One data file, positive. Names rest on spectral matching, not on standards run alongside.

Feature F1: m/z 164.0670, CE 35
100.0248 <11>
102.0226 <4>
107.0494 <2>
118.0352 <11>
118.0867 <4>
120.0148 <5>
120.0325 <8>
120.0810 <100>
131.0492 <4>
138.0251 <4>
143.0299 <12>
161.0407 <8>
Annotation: Unassigned. Eluted at 1102 s.

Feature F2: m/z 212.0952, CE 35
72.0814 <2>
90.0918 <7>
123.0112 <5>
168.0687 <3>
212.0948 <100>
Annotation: Ion formula C7H18NO4S+; adduct and structure open. (p = 1.00). Eluted at 1103 s.
Structure candidates for C7H17NO4S [M+H]+, most likely first: 30% C[N+](C)(CCO)CCCS(=O)(=O)[O-]; 70% not listed
Fragment ions: m/z 212.0948 precursor; m/z 168.0687 C5H14NO3S+ (C2H4O lost); m/z 123.0112 C3H7O3S+ (C4H11NO lost); m/z 90.0918 C4H12NO+; m/z 72.0814 C4H10N+

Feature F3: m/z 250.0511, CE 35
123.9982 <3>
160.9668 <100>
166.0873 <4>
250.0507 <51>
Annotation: Ion formula C7H17KNO4S+; adduct and structure open. Another ion of the same compound would help confirm this. (p = 0.98). Eluted at 1103 s.
Fragment ions: m/z 250.0507 precursor; m/z 160.9668 C3H6KO3S+ (C4H11NO lost)

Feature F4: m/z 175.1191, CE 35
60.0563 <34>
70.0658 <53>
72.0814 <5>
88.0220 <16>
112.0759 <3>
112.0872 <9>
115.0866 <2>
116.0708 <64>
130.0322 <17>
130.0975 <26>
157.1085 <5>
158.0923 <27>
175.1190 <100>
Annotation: Arginine, C6H14N4O2, [M+H]+, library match (level 2). SMILES N=C(N)NCCCC(N)C(=O)O. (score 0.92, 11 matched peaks). Eluted at 1106 s.
Fragment ions: m/z 175.1190 precursor; m/z 158.0923 C6H12N3O2+ (NH3 lost); m/z 157.1085 C6H13N4O+ (H2O lost); m/z 130.0975 C5H12N3O+ (CH3NO lost); m/z 116.0708 C5H10NO2+ (CH5N3 lost); m/z 115.0866 C5H11N2O+ (CH4N2O lost); m/z 112.0872 C5H10N3+ (CH5NO2 lost); m/z 72.0814 C4H10N+; m/z 70.0658 C4H8N+

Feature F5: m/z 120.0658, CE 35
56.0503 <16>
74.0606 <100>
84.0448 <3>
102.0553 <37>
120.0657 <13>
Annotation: Ion C4H10NO3+, likely [M+H]+ of C4H9NO3; structure open. (p = 1.00). Eluted at 1106 s.
Fragment ions: m/z 120.0657 precursor; m/z 102.0553 C4H8NO2+ (H2O lost); m/z 74.0606 C3H8NO+ (CH2O2 lost); m/z 56.0503 C3H6N+ (CH2O2 + H2O lost)

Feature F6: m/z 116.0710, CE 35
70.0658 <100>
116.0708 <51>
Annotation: Ion formula C5H10NO2+; adduct and structure open. Possibly formed in the source. (p = 0.98). Eluted at 1109 s.
Fragment ions: m/z 116.0708 precursor; m/z 70.0658 C4H8N+ (CH2O2 lost)

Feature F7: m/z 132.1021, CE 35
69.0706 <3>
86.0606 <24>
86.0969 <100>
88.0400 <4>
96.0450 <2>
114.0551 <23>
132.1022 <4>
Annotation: Ion C6H14NO2+, likely [M+H]+ of C6H13NO2; structure open. (p = 0.94). Eluted at 1109 s.
Structure candidates for C6H13NO2 [M+H]+, most likely first: 23% Leucine, CC(C)CC(N)C(=O)O; 6% Isoleucine, CCC(C)C(N)C(=O)O; 71% not listed
Fragment ions: m/z 132.1022 precursor; m/z 88.0400 C3H6NO2+ (C3H8 lost); m/z 86.0969 C5H12N+ (CH2O2 lost); m/z 86.0606 C4H8NO+ (C2H6O lost)

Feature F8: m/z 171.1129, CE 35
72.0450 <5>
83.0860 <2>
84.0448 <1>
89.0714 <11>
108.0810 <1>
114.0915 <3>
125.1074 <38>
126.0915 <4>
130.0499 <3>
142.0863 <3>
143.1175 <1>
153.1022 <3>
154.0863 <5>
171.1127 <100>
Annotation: Ion formula C8H15N2O2+; adduct and structure open. (p = 0.99). Eluted at 1109 s.
Fragment ions: m/z 171.1127 precursor; m/z 154.0863 C8H12NO2+ (NH3 lost); m/z 153.1022 C8H13N2O+ (H2O lost); m/z 142.0863 C7H12NO2+ (CH3N lost); m/z 126.0915 C7H12NO+ (CH3NO lost); m/z 125.1074 C7H13N2+ (CH2O2 lost); m/z 114.0915 C6H12NO+ (C2H3NO lost); m/z 89.0714 C3H9N2O+ (C5H6O lost); m/z 83.0860 C6H11+ (C2H4N2O2 lost); m/z 72.0450 C3H6NO+ (C5H9NO lost)

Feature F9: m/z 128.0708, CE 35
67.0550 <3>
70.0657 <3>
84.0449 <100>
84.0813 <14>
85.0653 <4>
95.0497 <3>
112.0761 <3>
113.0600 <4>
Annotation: Ion formula C6H10NO2+; adduct and structure open. (p = 0.99). Eluted at 1112 s.
Fragment ions: m/z 85.0653 C5H9O+ (HNCO lost); m/z 84.0813 C5H10N+ (CO2 lost); m/z 84.0449 C4H6NO+ (C2H4O lost)

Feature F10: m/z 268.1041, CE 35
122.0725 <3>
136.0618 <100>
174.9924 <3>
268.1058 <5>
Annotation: Ion formula C10H14N5O4+; adduct and structure open. (p = 0.99). Eluted at 1116 s.
Fragment ions: m/z 268.1058 precursor; m/z 136.0618 C5H6N5+

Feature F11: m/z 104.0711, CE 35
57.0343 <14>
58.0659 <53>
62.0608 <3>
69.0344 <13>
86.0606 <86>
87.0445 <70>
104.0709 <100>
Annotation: Ion C4H10NO2+, likely [M+H]+ of C4H9NO2; structure open. (p = 0.92). Eluted at 1122 s.
Structure candidates for C4H9NO2 [M+H]+, most likely first: 36% gamma-Aminobutyric acid, NCCCC(=O)O; 64% not listed
Fragment ions: m/z 104.0709 precursor; m/z 87.0445 C4H7O2+ (NH3 lost); m/z 86.0606 C4H8NO+ (H2O lost); m/z 69.0344 C4H5O+ (H2O + NH3 lost); m/z 58.0659 C3H8N+ (CH2O2 lost); m/z 57.0343 C3H5O+ (CH5NO lost)

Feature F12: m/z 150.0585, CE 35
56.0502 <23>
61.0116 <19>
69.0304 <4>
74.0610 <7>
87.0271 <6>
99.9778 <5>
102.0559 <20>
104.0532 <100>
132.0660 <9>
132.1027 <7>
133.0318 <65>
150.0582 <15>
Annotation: [M+H]+ of Methionine (C5H11NO2S); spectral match. CSCCC(N)C(=O)O. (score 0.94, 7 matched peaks). Eluted at 1123 s.
Fragment ions: m/z 150.0582 precursor; m/z 133.0318 C5H9O2S+ (NH3 lost); m/z 104.0532 C4H10NS+ (CH2O2 lost); m/z 102.0559 C4H8NO2+ (CH4S lost); m/z 87.0271 C4H7S+ (CH5NO2 lost); m/z 74.0610 C3H8NO+ (C2H4OS lost); m/z 61.0116 C2H5S+ (C3H7NO2 lost); m/z 56.0502 C3H6N+ (C2H6O2S lost)

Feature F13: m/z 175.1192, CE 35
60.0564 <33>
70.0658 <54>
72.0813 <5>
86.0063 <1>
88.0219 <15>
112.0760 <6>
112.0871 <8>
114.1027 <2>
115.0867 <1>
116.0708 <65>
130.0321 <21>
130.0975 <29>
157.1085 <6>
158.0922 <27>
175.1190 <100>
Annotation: C6H14N4O2, seen as [M+H]+. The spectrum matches Arginine, N=C(N)NCCCC(N)C(=O)O (MSI level 2). No standard was run, so an isomer is possible. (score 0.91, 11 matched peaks). Eluted at 1129 s.
Fragment ions: m/z 175.1190 precursor; m/z 158.0922 C6H12N3O2+ (NH3 lost); m/z 157.1085 C6H13N4O+ (H2O lost); m/z 130.0975 C5H12N3O+ (CH3NO lost); m/z 116.0708 C5H10NO2+ (CH5N3 lost); m/z 115.0867 C5H11N2O+ (CH4N2O lost); m/z 114.1027 C5H12N3+ (CH3NO2 lost); m/z 112.0871 C5H10N3+ (CH5NO2 lost); m/z 72.0813 C4H10N+; m/z 70.0658 C4H8N+

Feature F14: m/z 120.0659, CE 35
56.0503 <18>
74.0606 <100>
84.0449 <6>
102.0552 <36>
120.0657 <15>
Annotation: Ion C4H10NO3+, likely [M+H]+ of C4H9NO3; structure open. (p = 1.00). Eluted at 1130 s.
Fragment ions: m/z 120.0657 precursor; m/z 102.0552 C4H8NO2+ (H2O lost); m/z 84.0449 C4H6NO+ (2 H2O lost); m/z 74.0606 C3H8NO+ (CH2O2 lost); m/z 56.0503 C3H6N+ (CH2O2 + H2O lost)

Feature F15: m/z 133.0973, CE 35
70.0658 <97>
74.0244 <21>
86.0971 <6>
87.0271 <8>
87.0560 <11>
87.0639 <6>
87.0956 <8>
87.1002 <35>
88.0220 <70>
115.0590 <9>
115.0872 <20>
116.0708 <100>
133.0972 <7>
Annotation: Ion C5H13N2O2+, likely [M+H]+ of C5H12N2O2; structure open. Likely class: Carboxylic acids and derivatives. (p = 0.91). Eluted at 1133 s.
Structure candidates for C5H12N2O2 [M+H]+, most likely first: 25% Ornithine, NCCCC(N)C(=O)O; 75% not listed
Fragment ions: m/z 133.0972 precursor; m/z 116.0708 C5H10NO2+ (NH3 lost); m/z 115.0872 C5H11N2O+ (H2O lost); m/z 87.0560 C3H7N2O+ (C2H6O lost); m/z 74.0244 C2H4NO2+ (C3H9N lost); m/z 70.0658 C4H8N+ (CH5NO2 lost)

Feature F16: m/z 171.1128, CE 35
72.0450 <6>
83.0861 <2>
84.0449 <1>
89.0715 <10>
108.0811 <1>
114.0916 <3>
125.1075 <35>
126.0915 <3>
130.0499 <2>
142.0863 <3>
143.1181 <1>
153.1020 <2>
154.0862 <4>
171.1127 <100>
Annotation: Ion formula C8H15N2O2+; adduct and structure open. (p = 0.99). Eluted at 1136 s.
Fragment ions: m/z 171.1127 precursor; m/z 154.0862 C8H12NO2+ (NH3 lost); m/z 153.1020 C8H13N2O+ (H2O lost); m/z 142.0863 C7H12NO2+ (CH3N lost); m/z 126.0915 C7H12NO+ (CH3NO lost); m/z 125.1075 C7H13N2+ (CH2O2 lost); m/z 114.0916 C6H12NO+ (C2H3NO lost); m/z 89.0715 C3H9N2O+ (C5H6O lost); m/z 83.0861 C6H11+ (C2H4N2O2 lost); m/z 72.0450 C3H6NO+ (C5H9NO lost)

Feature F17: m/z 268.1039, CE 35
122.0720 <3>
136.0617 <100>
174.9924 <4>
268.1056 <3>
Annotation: Ion formula C10H14N5O4+; adduct and structure open. (p = 0.99). Eluted at 1139 s.
Fragment ions: m/z 268.1056 precursor; m/z 136.0617 C5H6N5+

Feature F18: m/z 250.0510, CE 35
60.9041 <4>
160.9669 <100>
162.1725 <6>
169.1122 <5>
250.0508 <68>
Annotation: Ion formula C7H17KNO4S+; adduct and structure open. Another ion of the same compound would help confirm this. (p = 0.96). Eluted at 1139 s.
Fragment ions: m/z 250.0508 precursor; m/z 160.9669 C3H6KO3S+ (C4H11NO lost)

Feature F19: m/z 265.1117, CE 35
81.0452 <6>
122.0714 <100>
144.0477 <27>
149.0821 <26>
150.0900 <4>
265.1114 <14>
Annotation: Ion formula C12H17N4OS+; adduct and structure open. (p = 1.00). Eluted at 1139 s.
Fragment ions: m/z 265.1114 precursor; m/z 149.0821 C7H9N4+; m/z 144.0477 C6H10NOS+; m/z 122.0714 C6H8N3+; m/z 81.0452 C4H5N2+

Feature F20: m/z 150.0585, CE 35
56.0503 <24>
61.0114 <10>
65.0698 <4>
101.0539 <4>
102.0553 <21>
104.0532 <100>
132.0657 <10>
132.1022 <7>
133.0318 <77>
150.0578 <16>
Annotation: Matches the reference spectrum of Methionine. Formula C5H11NO2S, ion [M+H]+, structure CSCCC(N)C(=O)O. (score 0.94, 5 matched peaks). Eluted at 1149 s.
Fragment ions: m/z 150.0578 precursor; m/z 133.0318 C5H9O2S+ (NH3 lost); m/z 104.0532 C4H10NS+ (CH2O2 lost); m/z 102.0553 C4H8NO2+ (CH4S lost); m/z 61.0114 C2H5S+ (C3H7NO2 lost); m/z 56.0503 C3H6N+ (C2H6O2S lost)

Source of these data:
Organism: Saccharomyces cerevisiae
MS platform: Thermo Q Exactive Orbitrap
Preparation in this study: Cells washed with ammonium acetate, extracted in 80% methanol at -80C, dried and reconstituted in 50% acetonitrile; HILIC (ZIC-pHILIC, pH 9.7) on Vanquish UHPLC with Q Exactive, polarity switching, full scan 70-1000.
Run details: genotype: histone H3 H113N mutant; extract: 80% methanol; medium: yeast Synthetic Complete Medium; material: yeast cells
Study: A pathogenic role for histone H3 copper reductase activity in a yeast model of Friedreich’s Ataxia
